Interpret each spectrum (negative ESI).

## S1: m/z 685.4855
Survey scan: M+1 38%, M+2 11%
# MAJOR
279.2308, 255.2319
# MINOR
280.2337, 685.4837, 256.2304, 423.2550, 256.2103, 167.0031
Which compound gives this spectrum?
Likely formula C38H71O8P ([M-H]-, ion C38H70O8P-). Estimated probability 1.00. Eluted at 245 s. Energy setting: 20.
Assigned peaks: m/z 685.4837 C38H70O8P- (precursor) | m/z 423.2550 C20H40O7P- | m/z 279.2308 C18H31O2- | m/z 255.2319 C16H31O2-
Structure candidates for C38H71O8P [M-H]-, most likely first: CCCCCC=CCC=CCCCCCCCC(=O)OCC(COP(=O)(O)OC)OC(=O)CCCCCCCCCCCCCCC (in silico) 13% | CCCCCCC=CCCCCCCCC(=O)OCC(COP(=O)(O)OC)OC(=O)CCCCCCCC=CCCCCCCCC 11% | CCCCCCCC=CCCCCCCCC(=O)OCC(COP(=O)(O)OC)OC(=O)CCCCCCCC=CCCCCCCC 4% | other 72%

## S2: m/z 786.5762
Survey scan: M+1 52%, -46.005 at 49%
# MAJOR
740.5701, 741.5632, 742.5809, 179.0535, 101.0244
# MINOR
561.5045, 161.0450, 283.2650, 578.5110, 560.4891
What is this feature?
Composition C43H80NO11-; not identified further. Estimated probability 0.98. Eluted at 247 s. Energy setting: 20.
Assigned peaks: m/z 742.5809 C42H80NO9- | m/z 740.5701 C42H78NO9- | m/z 578.5110 C36H68NO4- | m/z 560.4891 C32H66NO6- | m/z 283.2650 C18H35O2- | m/z 161.0450 C6H9O5- | m/z 101.0244 C4H5O3-

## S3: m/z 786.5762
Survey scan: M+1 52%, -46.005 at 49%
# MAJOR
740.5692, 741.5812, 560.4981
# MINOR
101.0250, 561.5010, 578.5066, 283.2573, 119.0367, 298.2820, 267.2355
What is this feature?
Composition C43H80NO11-; not identified further. Estimated probability 0.97. Eluted at 248 s. Energy setting: 20.
Assigned peaks: m/z 740.5692 C42H78NO9- | m/z 267.2355 C17H31O2- | m/z 119.0367 C4H7O4- | m/z 101.0250 C4H5O3-

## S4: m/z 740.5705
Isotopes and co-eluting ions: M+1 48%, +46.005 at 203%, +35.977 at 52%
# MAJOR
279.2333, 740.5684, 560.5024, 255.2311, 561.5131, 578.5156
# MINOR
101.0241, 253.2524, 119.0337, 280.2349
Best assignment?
Likely formula C42H79NO9 ([M-H]-, ion C42H78NO9-). Class: Sphingolipids. Estimated probability 0.90. Eluted at 248 s. Energy setting: 20.
Assigned peaks: m/z 740.5684 C42H78NO9- (precursor) | m/z 578.5156 C36H68NO4- | m/z 561.5131 C33H69O6- | m/z 560.5024 C36H66NO3- | m/z 279.2333 C18H31O2- | m/z 255.2311 C16H31O2- | m/z 253.2524 C17H33O- | m/z 119.0337 C4H7O4- | m/z 101.0241 C4H5O3-

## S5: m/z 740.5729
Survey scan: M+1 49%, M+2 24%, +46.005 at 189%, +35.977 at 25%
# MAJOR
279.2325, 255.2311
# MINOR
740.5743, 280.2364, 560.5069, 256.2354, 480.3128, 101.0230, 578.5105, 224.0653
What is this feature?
Likely formula C42H79NO9 ([M-H]-, ion C42H78NO9-). Class: Sphingolipids. Estimated probability 0.93. Eluted at 250 s. Energy setting: 20.
Assigned peaks: m/z 740.5743 C42H78NO9- (precursor) | m/z 560.5069 C36H66NO3- | m/z 480.3128 C23H46NO9- | m/z 279.2325 C18H31O2- | m/z 255.2311 C16H31O2-

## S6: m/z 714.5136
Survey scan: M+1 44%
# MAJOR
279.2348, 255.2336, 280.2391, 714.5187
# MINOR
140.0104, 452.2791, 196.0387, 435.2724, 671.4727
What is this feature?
Likely formula C39H74NO8P ([M-H]-, ion C39H73NO8P-). Estimated probability 0.99. Eluted at 251 s. Energy setting: 20.
Assigned peaks: m/z 452.2791 C21H43NO7P- | m/z 279.2348 C18H31O2- | m/z 255.2336 C16H31O2- | m/z 140.0104 C2H7NO4P-

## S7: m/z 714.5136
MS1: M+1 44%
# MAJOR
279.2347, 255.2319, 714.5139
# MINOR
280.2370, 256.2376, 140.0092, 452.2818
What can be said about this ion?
Likely formula C39H74NO8P ([M-H]-, ion C39H73NO8P-). Estimated probability 1.00. Eluted at 251 s. Energy setting: 20.
Assigned peaks: m/z 714.5139 C39H73NO8P- (precursor) | m/z 279.2347 C18H31O2- | m/z 255.2319 C16H31O2-

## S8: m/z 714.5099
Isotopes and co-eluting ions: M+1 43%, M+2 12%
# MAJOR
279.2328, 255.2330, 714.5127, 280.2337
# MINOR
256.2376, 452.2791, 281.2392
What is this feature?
Lipid: PE 16:0_18:2 (C39H74NO8P, [M-H]-). Eluted at 252 s. Energy setting: 20.
Assigned peaks: m/z 714.5127 C39H73NO8P- (precursor) | m/z 452.2791 C21H43NO7P- | m/z 279.2328 C18H31O2- | m/z 255.2330 C16H31O2-

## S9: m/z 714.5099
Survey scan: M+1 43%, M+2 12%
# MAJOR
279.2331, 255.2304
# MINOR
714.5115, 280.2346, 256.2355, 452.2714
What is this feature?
[M-H]- of PE 16:0_18:2, C39H74NO8P (rule-based lipid annotation). Double-bond positions are not determined. Eluted at 252 s. Energy setting: 20.
Assigned peaks: m/z 714.5115 C39H73NO8P- (precursor) | m/z 279.2331 C18H31O2- | m/z 255.2304 C16H31O2-

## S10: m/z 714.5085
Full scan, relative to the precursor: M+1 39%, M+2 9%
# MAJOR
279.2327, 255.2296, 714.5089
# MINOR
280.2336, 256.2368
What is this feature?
Level 3: PE 16:0_18:2 | C39H74NO8P | [M-H]-. Double-bond positions are not determined. Eluted at 253 s. Energy setting: 20.
Assigned peaks: m/z 714.5089 C39H73NO8P- (precursor) | m/z 279.2327 C18H31O2-

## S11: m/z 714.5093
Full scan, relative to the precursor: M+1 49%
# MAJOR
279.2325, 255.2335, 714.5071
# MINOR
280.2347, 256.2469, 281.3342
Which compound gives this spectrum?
Likely formula C39H74NO8P ([M-H]-, ion C39H73NO8P-). Estimated probability 1.00. Eluted at 253 s. Energy setting: 20.
Assigned peaks: m/z 714.5071 C39H73NO8P- (precursor) | m/z 279.2325 C18H31O2- | m/z 255.2335 C16H31O2-

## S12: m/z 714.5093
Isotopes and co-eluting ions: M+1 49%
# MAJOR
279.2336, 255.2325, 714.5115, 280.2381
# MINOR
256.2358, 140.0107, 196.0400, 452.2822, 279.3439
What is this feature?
Fragments are those of a phosphatidylethanolamine. Mass fits PE 16:0_18:2, C39H74NO8P, as [M-H]-. Eluted at 254 s. Energy setting: 20.
Assigned peaks: m/z 714.5115 C39H73NO8P- (precursor) | m/z 279.2336 C18H31O2- | m/z 255.2325 C16H31O2- | m/z 140.0107 C2H7NO4P-

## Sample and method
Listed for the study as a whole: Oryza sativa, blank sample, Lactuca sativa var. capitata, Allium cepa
Instrument: Waters Xevo G2 Q-Tof
Sample metadata: organism: Zingiber officinale; tissue: rhizome
Project: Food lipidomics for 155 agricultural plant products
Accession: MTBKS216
